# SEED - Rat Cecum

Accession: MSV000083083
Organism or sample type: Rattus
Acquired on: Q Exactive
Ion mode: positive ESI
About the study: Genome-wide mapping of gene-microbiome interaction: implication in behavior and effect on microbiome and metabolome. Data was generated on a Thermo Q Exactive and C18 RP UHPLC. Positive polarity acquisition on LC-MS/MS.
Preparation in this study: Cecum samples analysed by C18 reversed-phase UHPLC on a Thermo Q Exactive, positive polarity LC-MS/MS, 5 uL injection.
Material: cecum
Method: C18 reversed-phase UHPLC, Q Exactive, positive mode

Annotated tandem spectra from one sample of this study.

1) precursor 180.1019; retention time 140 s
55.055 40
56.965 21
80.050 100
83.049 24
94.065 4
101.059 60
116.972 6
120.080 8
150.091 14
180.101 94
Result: The ion is C10H14NO2+.
Chance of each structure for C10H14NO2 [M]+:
- carboxybutylpyridinium, O=C(O)CCCC[n+]1ccccc1 (29%)
- not listed (71%)

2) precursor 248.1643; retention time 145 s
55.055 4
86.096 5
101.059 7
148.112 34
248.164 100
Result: Peaks explained: 148.112 C10H14N+, 101.059 C5H9O2+, 86.096 C5H12N+. The ion is C15H22NO2+.

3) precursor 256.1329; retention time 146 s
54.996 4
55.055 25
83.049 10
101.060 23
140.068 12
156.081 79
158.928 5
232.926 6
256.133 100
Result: Likely formula C16H18NO2 ([M]+, ion C16H18NO2+).
Chance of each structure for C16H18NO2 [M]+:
- O=C(O)CCCC[n+]1ccc(-c2ccccc2)cc1 (in silico) (18%)
- O=C(O)CCCC[n+]1cccc(-c2ccccc2)c1 (in silico) (3%)
- not listed (79%)

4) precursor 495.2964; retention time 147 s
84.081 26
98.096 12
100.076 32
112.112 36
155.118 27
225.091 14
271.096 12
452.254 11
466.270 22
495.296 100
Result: Likely formula C28H38N4O4 ([M+H]+, ion C28H39N4O4+).
Chance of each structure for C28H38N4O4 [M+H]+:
- O=C1CC2NCCCNCCCCN(CCCN1)C(=O)CCc1ccc(O)c(c1)Oc1ccc2cc1 (in silico) (17%)
- O=C1CC2NCCCNCCCCN(CCCN1)C(=O)C(Cc1ccc(O)cc1)c1cc2ccc1O (in silico) (3%)
- not listed (80%)

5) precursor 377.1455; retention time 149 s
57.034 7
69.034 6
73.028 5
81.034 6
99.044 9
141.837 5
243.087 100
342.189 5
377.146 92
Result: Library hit: Riboflavin; C17H20N4O6; [M+H]+; Cc1cc2nc3c(O)nc(=O)nc-3n(CC(O)C(O)C(O)CO)c2cc1C. Compound class: Pteridines and derivatives.
